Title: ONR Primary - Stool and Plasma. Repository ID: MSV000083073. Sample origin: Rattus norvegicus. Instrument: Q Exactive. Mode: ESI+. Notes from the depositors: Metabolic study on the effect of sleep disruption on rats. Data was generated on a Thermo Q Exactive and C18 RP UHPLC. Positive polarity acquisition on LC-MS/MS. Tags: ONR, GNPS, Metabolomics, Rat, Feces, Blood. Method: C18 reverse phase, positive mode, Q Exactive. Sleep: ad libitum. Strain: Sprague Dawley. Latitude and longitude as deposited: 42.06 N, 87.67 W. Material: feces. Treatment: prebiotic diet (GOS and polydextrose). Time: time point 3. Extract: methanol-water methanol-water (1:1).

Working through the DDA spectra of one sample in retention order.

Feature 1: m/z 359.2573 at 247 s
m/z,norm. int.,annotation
81.0705,0.13,C6H9+
95.0861,0.11,C7H11+
105.0701,0.11,C8H9+
107.0859,0.18,C8H11+
109.1016,0.14,C8H13+
119.0859,0.16,C9H11+
121.1013,0.19,C9H13+
133.1013,0.18,C10H13+
135.1168,0.12,C10H15+
145.1014,0.13,C11H13+
147.1167,0.22,C11H15+
159.1167,0.37,C12H15+
161.1325,0.27,C12H17+
173.1324,0.14,C13H17+
185.1322,0.10,C14H17+
199.1483,0.14,C15H19+
281.2263,0.15,C21H29+ loss of C2H6O3
305.2256,0.10,
323.2361,0.20,
341.2472,1.00,C23H33O2+ loss of H2O
342.2520,0.12,
359.2567,0.35,C23H35O3+ (precursor)
ID: Ion formula C23H35O3+; adduct and structure open. Class: Steroids and steroid derivatives.

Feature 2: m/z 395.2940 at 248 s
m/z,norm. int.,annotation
81.0702,0.25,C6H9+
95.0858,0.26,C7H11+
105.0704,0.14,C8H9+
109.1015,0.20,C8H13+
121.1014,0.14,C9H13+
129.0699,0.14,C10H9+
131.0856,0.12,C10H11+
135.1167,0.11,C10H15+
143.0855,0.11,C11H11+
145.1011,0.22,C11H13+
157.1013,0.19,C12H13+
159.1171,0.20,C12H15+
197.1327,0.14,C15H17+
199.1484,0.12,C15H19+
209.1325,0.15,C16H17+
211.1481,0.48,C16H19+
251.1788,0.12,C19H23+
252.1866,0.14,C19H24+•
253.1956,0.21,C19H25+
288.1219,0.12,
377.2851,0.21,C27H37O+ loss of H2O
395.2945,1.00,C27H39O2+ (precursor)
ID: Ion formula C27H39O2+; adduct and structure open. Class: Steroids and steroid derivatives.

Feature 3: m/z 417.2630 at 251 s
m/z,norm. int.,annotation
85.0653,0.20,
93.0702,0.26,C7H9+
95.0861,0.28,C7H11+
107.0859,0.52,C8H11+
109.1017,0.22,C8H13+
119.0857,0.27,C9H11+
121.1013,0.26,C9H13+
123.0808,0.22,C8H11O+
135.0806,0.29,C9H11O+
145.1009,0.21,C11H13+
151.0756,0.20,
159.1168,0.27,C12H15+
171.1166,0.21,C13H15+
197.1324,0.20,C15H17+
241.1218,0.21,
255.1383,0.25,
273.1481,0.24,
353.2472,0.40,C24H33O2+ loss of CH2O2 + H2O
363.2315,0.43,C25H31O2+ loss of 3 H2O
381.2420,1.00,C25H33O3+ loss of 2 H2O
399.2525,0.90,C25H35O4+ loss of H2O
417.2670,0.70,C25H37O5+ (precursor)
ID: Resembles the [M+H-H2O]+ spectrum of Gitoxigenin (CC12CCC(O)CC1CCC1C2CCC2(C)C(C3=CC(=O)OC3)C(O)CC12O, m/z 373.2373); the precursor differs by +C2H4O. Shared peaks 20, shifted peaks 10. That gives C25H37O5+. The link is tentative.

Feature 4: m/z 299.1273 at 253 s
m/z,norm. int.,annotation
95.0860,0.02,
105.0701,0.05,C8H9+
107.0494,0.75,C7H7O+
121.0651,0.04,C8H9O+
133.0648,1.00,C9H9O+
134.0682,0.04,
145.0648,0.07,C10H9O+
145.1006,0.03,
149.0597,0.08,C9H9O2+
159.0804,0.05,C11H11O+
159.1167,0.03,
161.0595,0.03,C10H9O2+
235.1119,0.07,C17H15O+ loss of CH2O2 + H2O
245.0960,0.09,C18H13O+ loss of 3 H2O
248.0827,0.02,
253.1218,0.02,C17H17O2+ loss of CH2O2
253.1945,0.02,
263.1063,0.20,C18H15O2+ loss of 2 H2O
264.1100,0.02,
281.1172,0.13,C18H17O3+ loss of H2O
281.2256,0.06,
299.1268,0.08,C18H19O4+ (precursor)
ID: Neutral formula C18H18O4 ([M+H]+); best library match Enterolactone, SMILES O=C1OCC(Cc2cccc(O)c2)C1Cc1cccc(O)c1.

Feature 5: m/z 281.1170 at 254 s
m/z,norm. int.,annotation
81.0704,0.01,
93.0704,0.01,
95.0861,0.02,
105.0702,0.04,C8H9+
107.0494,0.05,C7H7O+
119.0856,0.01,
131.0854,0.01,
133.0648,1.00,C9H9O+
134.0681,0.04,
135.0446,0.01,
149.0597,0.10,C9H9O2+
171.1167,0.02,
173.1323,0.01,
185.1324,0.02,
187.1490,0.02,
199.1483,0.02,
225.1635,0.01,
235.1116,0.02,
245.0958,0.07,C18H13O+ loss of 2 H2O
248.0828,0.02,
263.1064,0.16,C18H15O2+ loss of H2O
281.1169,0.24,C18H17O3+ (precursor)
ID: Ion formula C18H17O3+; adduct and structure open. Class: Furanoid lignans.
Possible structures for C18H18O4 [M+H-H2O]+ (probability): Enterolactone, O=C1OCC(Cc2cccc(O)c2)C1Cc1cccc(O)c1 0.30 | other 0.70

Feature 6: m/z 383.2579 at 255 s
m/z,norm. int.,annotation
81.0704,0.26,C6H9+
93.0706,0.31,C7H9+
95.0861,0.39,C7H11+
105.0701,0.30,C8H9+
107.0861,0.39,C8H11+
109.1014,0.21,C8H13+
119.0857,0.27,C9H11+
121.1015,0.28,C9H13+
133.1015,0.29,C10H13+
145.0067,0.21,
145.1008,0.39,C11H13+
147.1171,0.49,C11H15+
157.1014,0.29,C12H13+
159.1168,0.65,C12H15+
169.1006,0.37,C13H13+
171.1167,0.69,C13H15+
173.1324,0.47,C13H17+
185.1325,0.27,C14H17+
209.1322,0.26,
347.2355,0.20,
365.2469,0.64,C25H33O2+ loss of H2O
383.2563,1.00,C25H35O3+ (precursor)
ID: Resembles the [M+H-H2O]+ spectrum of 9-acetyl-17-hydroxy-10,14-dimethyl-20-oxahexacyclo[11.9.0.0<2,10>.0<4,9>.0<14, 19>.0<19,21>]docosane (CC(=O)C12CCCCC1CC1C3CC4OC45CC(O)CCC5(C)C3CCC12C, m/z 369.2788); the precursor differs by +O -H2. (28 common, 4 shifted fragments) That gives C25H35O3+. The link is tentative.

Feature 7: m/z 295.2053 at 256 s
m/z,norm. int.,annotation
81.0704,0.10,C6H9+
83.0860,0.06,C6H11+
85.0652,0.09,C5H9O+
95.0858,0.08,C7H11+
141.0699,0.14,C11H9+
155.0856,0.15,C12H11+
157.1008,0.06,C12H13+
169.1028,0.10,
173.1323,0.08,C13H17+
197.1332,0.13,C15H17+ loss of C6H10O
207.1163,0.06,C16H15+ loss of C5H12O
211.1484,0.27,C16H19+ loss of C5H8O
213.1277,0.23,C15H17O+ loss of C6H10
213.1637,0.07,C16H21+ loss of C5H6O
225.1272,0.10,C16H17O+ loss of C5H10
225.1633,0.16,C17H21+ loss of C4H6O
227.1427,0.07,C16H19O+ loss of C5H8
239.1432,0.16,C17H19O+ loss of C4H8
253.1947,0.27,C19H25+ loss of C2H2O
267.2099,0.26,
277.1941,0.09,
295.2053,1.00,C21H27O+ (precursor)
ID: Ion formula C21H27O+; adduct and structure open.

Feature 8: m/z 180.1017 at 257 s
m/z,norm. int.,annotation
107.0732,0.01,
108.0810,0.01,
110.0967,0.02,C7H12N+ loss of C3H2O2
119.0852,0.01,C9H11+ loss of CH3NO2
120.0809,0.13,C8H10N+ loss of C2H4O2
121.0888,0.09,C8H11N+•
133.1012,0.01,
134.0964,0.02,C9H12N+ loss of CH2O2
136.1120,0.04,C9H14N+ loss of CO2
138.0913,0.15,C8H12NO+ loss of C2H2O
139.0949,0.01,
162.0912,0.06,C10H12NO+ loss of H2O
168.0617,0.01,
180.1018,1.00,C10H14NO2+ (precursor)
ID: Ion formula C10H14NO2+; adduct and structure open.

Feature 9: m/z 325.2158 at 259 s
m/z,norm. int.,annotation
95.0859,0.10,C7H11+
105.0701,0.09,C8H9+
107.0859,0.10,C8H11+
109.1015,0.08,C8H13+
121.1013,0.12,C9H13+
133.1010,0.11,C10H13+
145.1009,0.11,C11H13+
157.1012,0.15,C12H13+
159.1169,0.18,C12H15+
169.1010,0.09,C13H13+
171.1165,0.08,C13H15+
180.1022,0.14,
197.1323,0.09,C15H17+
209.1326,0.09,C16H17+
251.1790,0.27,C19H23+ loss of C3H6O2
252.1851,0.09,
267.1737,0.10,C19H23O+ loss of C3H6O
279.2095,0.11,
297.2208,0.09,C21H29O+ loss of CO
307.2050,0.17,C22H27O+ loss of H2O
307.2415,0.10,
325.2154,1.00,C22H29O2+ (precursor)
ID: Ion formula C22H29O2+; adduct and structure open.

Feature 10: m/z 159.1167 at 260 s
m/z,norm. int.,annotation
50.0662,0.01,
55.9351,0.03,
67.0549,0.03,C5H7+ loss of C7H8
76.9334,0.01,
91.0547,0.03,C7H7+ loss of C5H8
105.0701,0.05,C8H9+ loss of C4H6
117.0699,0.15,C9H9+ loss of C3H6
117.9602,0.03,
119.0858,0.02,C9H11+ loss of C3H4
125.9613,0.02,
128.0625,0.01,
128.9509,0.02,
129.0699,0.04,C10H9+ loss of C2H6
130.0782,0.02,
131.0856,0.21,C10H11+ loss of C2H4
135.9449,0.01,
144.0936,0.10,C11H12+•
146.9615,0.03,
157.1008,0.02,
159.1167,1.00,C12H15+ (precursor)
ID: Ion formula C12H15+; adduct and structure open.

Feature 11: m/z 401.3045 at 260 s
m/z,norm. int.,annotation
81.0704,0.13,C6H9+
93.0704,0.16,C7H9+
95.0859,0.32,C7H11+
107.0857,0.20,C8H11+
109.1013,0.14,C8H13+
113.0963,0.15,C7H13O+
119.0857,0.13,C9H11+
121.1013,0.15,C9H13+
129.0912,0.32,C7H13O2+
133.1011,0.15,C10H13+
145.1010,0.23,C11H13+
147.1167,0.15,C11H15+
157.1010,0.13,C12H13+
159.1167,0.26,C12H15+
171.1166,0.16,C13H15+
199.1479,0.13,C15H19+
213.1632,0.13,C16H21+
251.1794,0.12,
253.1940,0.13,
365.2852,0.17,C26H37O+ loss of 2 H2O
383.2960,0.58,C26H39O2+ loss of H2O
401.3069,1.00,C26H41O3+ (precursor)
ID: Ion formula C26H41O3+; adduct and structure open. Class: Steroids and steroid derivatives.

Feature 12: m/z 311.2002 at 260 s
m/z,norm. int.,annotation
85.0653,0.18,C5H9O+
95.0859,0.10,C7H11+
107.0857,0.06,C8H11+
119.0858,0.07,C9H11+
133.1011,0.06,C10H13+
145.1008,0.11,C11H13+
157.1012,0.07,C12H13+
159.1170,0.05,C12H15+
169.1010,0.08,C13H13+
173.0960,0.07,C12H13O+
183.1164,0.07,C14H15+
195.1163,0.10,C15H15+
209.1322,0.11,C16H17+
223.1484,0.07,C17H19+ loss of C4H8O2
237.1641,0.06,C18H21+ loss of C3H6O2
241.1225,0.06,C16H17O2+ loss of C5H10
251.1793,0.06,C19H23+ loss of C2H4O2
265.1952,0.18,C20H25+ loss of CH2O2
269.1899,0.08,C19H25O+ loss of C2H2O
283.2061,0.08,C20H27O+ loss of CO
293.1901,0.16,C21H25O+ loss of H2O
311.2006,1.00,C21H27O2+ (precursor)
ID: Ion formula C21H27O2+; adduct and structure open.

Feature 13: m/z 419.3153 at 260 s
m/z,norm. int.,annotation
81.0704,0.41,C6H9+
93.0704,0.37,C7H9+
95.0859,0.65,C7H11+
105.0703,0.40,C8H9+
107.0858,0.55,C8H11+
109.1015,0.34,C8H13+
119.0858,0.33,C9H11+
121.1013,0.54,C9H13+
129.0908,0.39,C7H13O2+
133.1009,0.37,C10H13+
135.1168,0.36,C10H15+
145.1009,0.49,C11H13+
147.1170,0.30,C11H15+
159.1165,0.59,C12H15+
161.1324,0.29,C12H17+
171.1170,0.36,C13H15+
185.1324,0.30,C14H17+
197.1324,0.27,C15H17+
365.2841,0.40,C26H37O+ loss of 3 H2O
383.2951,1.00,C26H39O2+ loss of 2 H2O
401.3123,0.33,
419.3152,0.30,C26H43O4+ (precursor)
ID: Ion formula C26H43O4+; adduct and structure open.

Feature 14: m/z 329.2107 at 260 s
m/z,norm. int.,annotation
85.0653,0.58,C5H9O+
95.0859,0.16,C7H11+
105.0702,0.13,C8H9+
107.0858,0.18,C8H11+
119.0856,0.15,C9H11+
131.0853,0.17,C10H11+
133.1011,0.14,C10H13+
143.0856,0.15,C11H11+
145.1013,0.23,C11H13+
147.1163,0.16,C11H15+
159.1162,0.16,C12H15+
171.1168,0.17,C13H15+
195.1170,0.13,C15H15+
209.1326,0.18,C16H17+
225.1639,0.15,C17H21+
265.1945,0.24,C20H25+ loss of CH2O2 + H2O
269.1902,0.26,C19H25O+ loss of C2H4O2
283.2050,0.64,
287.1996,0.15,
293.1897,0.14,C21H25O+ loss of 2 H2O
311.2002,0.82,C21H27O2+ loss of H2O
329.2109,1.00,C21H29O3+ (precursor)
ID: Ion formula C21H29O3+; adduct and structure open.

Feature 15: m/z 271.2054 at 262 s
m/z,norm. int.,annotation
81.0703,0.09,C6H9+
93.0705,0.06,C7H9+
95.0859,0.10,C7H11+
105.0702,0.07,C8H9+
107.0858,0.10,C8H11+
109.1017,0.07,C8H13+
133.1010,0.08,C10H13+
135.1164,0.07,C10H15+
145.1010,0.09,C11H13+
147.1169,0.11,C11H15+
157.1009,0.10,C12H13+
159.1164,0.12,C12H15+
161.1323,0.12,C12H17+
171.1167,0.08,C13H15+
173.1324,0.08,C13H17+ loss of C6H10O
185.1324,0.06,C14H17+ loss of C5H10O
197.1322,0.07,C15H17+ loss of C4H10O
211.1482,0.07,C16H19+ loss of C3H8O
213.1637,0.06,C16H21+ loss of C3H6O
225.1640,0.06,C17H21+ loss of C2H6O
253.1952,0.34,C19H25+ loss of H2O
271.2053,1.00,C19H27O+ (precursor)
ID: Ion formula C19H27O+; adduct and structure open. Class: Steroids and steroid derivatives.

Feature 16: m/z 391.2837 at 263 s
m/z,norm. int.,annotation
81.0704,0.41,C6H9+
93.0703,0.12,C7H9+
95.0859,0.15,C7H11+
107.0858,0.15,C8H11+
135.1168,0.58,C10H15+
147.1166,0.26,C11H15+
149.1323,0.14,C11H17+
159.1167,0.14,C12H15+
161.1324,0.34,C12H17+
193.1219,0.14,C12H17O2+
199.1479,0.12,C15H19+
209.1325,0.12,C16H17+
227.1788,0.12,C17H23+
245.1532,0.15,C16H21O2+
273.1845,0.18,C18H25O2+
309.2573,0.40,C23H33+ loss of CH6O4
319.2416,0.22,C24H31+ loss of H8O4
327.2677,0.14,C23H35O+ loss of CH2O2 + H2O
337.2521,0.62,C24H33O+ loss of 3 H2O
355.2626,1.00,C24H35O2+ loss of 2 H2O
356.2661,0.13,
373.2733,0.12,C24H37O3+ loss of H2O
ID: Likely formula C24H38O4 ([M+H]+, ion C24H39O4+). Class: Steroids and steroid derivatives.
Possible structures for C24H38O4 [M+H]+ (probability): 3beta,6beta-Dihydroxychol-4-en-24-oic Acid, CC(CCC(=O)O)C1CCC2C3CC(O)C4=CC(O)CCC4(C)C3CCC12C 0.06 | 3beta,7beta-Dihydroxychol-5-en-24-oic Acid, CC(CCC(=O)O)C1CCC2C3C(O)C=C4CC(O)CCC4(C)C3CCC12C 0.06 | other 0.88

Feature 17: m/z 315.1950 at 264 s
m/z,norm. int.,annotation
81.0705,0.04,C6H9+
95.0859,0.08,C7H11+
119.0855,0.04,
145.1010,0.04,C11H13+
157.1011,0.05,C12H13+
171.1165,0.04,
175.1118,0.10,C12H15O+
183.1172,0.04,C14H15+
189.1273,0.07,C13H17O+
195.1168,0.23,C15H15+
209.1320,0.05,C16H17+
213.1270,0.06,C15H17O+
223.1477,0.06,C17H19+ loss of C3H8O3
251.1791,0.55,C19H23+ loss of CH2O2 + H2O
252.1825,0.06,
269.1898,1.00,C19H25O+ loss of CH2O2
269.2241,0.06,
270.1936,0.09,
279.1742,0.05,C20H23O+ loss of 2 H2O
297.1846,0.12,C20H25O2+ loss of H2O
297.2206,0.09,
315.1953,0.17,C20H27O3+ (precursor)
ID: Ion formula C20H27O3+; adduct and structure open. Class: Prenol lipids.

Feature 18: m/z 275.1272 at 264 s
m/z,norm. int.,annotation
69.0706,0.02,C5H9+
81.0705,0.01,C6H9+
95.0495,0.02,C6H7O+
97.0652,0.01,C6H9O+
105.0702,0.03,C8H9+
131.0855,0.01,C10H11+
133.0648,0.16,C9H9O+
134.0730,0.01,
149.0598,0.02,C9H9O2+
150.0913,0.03,
151.0753,0.12,C9H11O2+
159.1167,0.02,C12H15+
161.0596,0.05,C10H9O2+
162.0675,0.08,C10H10O2+•
179.0701,0.11,C10H11O3+ loss of C6H8O
183.1169,0.01,C14H15+ loss of C2H4O4
187.1112,0.02,C13H15O+ loss of C3H4O3
201.1272,0.02,C14H17O+ loss of C2H2O3
215.1057,0.01,
229.1221,0.01,C15H17O2+ loss of CH2O2
257.1170,0.05,C16H17O3+ loss of H2O
275.1275,1.00,C16H19O4+ (precursor)
ID: Ion formula C16H19O4+; adduct and structure open.

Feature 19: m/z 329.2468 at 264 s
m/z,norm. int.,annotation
81.0704,0.22,C6H9+
95.0860,0.16,C7H11+
105.0703,0.16,C8H9+
107.0859,0.20,C8H11+
109.1015,0.17,C8H13+
119.0857,0.19,C9H11+
121.1012,0.26,C9H13+
133.1009,0.21,C10H13+
135.1168,0.29,C10H15+
145.1012,0.23,C11H13+
147.1167,0.37,C11H15+
149.1325,0.20,C11H17+
159.1165,0.21,C12H15+
161.1324,0.54,C12H17+
173.1325,0.29,C13H17+
175.1479,0.28,C13H19+
193.1222,0.23,C12H17O2+
237.1641,0.21,
255.2105,0.91,C19H27+ loss of C3H6O2
283.1697,0.34,
311.2361,0.17,
329.2463,1.00,C22H33O2+ (precursor)
ID: Ion formula C22H33O2+; adduct and structure open. Class: Steroids and steroid derivatives.

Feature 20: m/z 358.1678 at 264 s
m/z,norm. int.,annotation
81.0704,0.02,
95.0858,0.02,
99.0444,0.09,C5H7O2+
101.0601,0.02,
133.1012,0.04,C10H13+
147.0803,0.02,
148.0879,0.04,
161.1324,0.02,
163.0750,0.02,
187.1120,0.02,
199.1115,0.06,C14H15O+
201.1270,0.02,
215.1426,0.06,C15H19O+
225.1268,0.02,
227.0734,0.23,C11H15O3S+
243.1377,0.72,C16H19O2+
244.1411,0.05,
261.1483,1.00,C16H21O3+ loss of CH7NO2S
262.1519,0.09,
323.1307,0.04,
341.1413,0.31,C17H25O5S+ loss of NH3
342.1449,0.03,
ID: Likely formula C17H24O5S ([M+NH4]+, ion C17H28NO5S+).
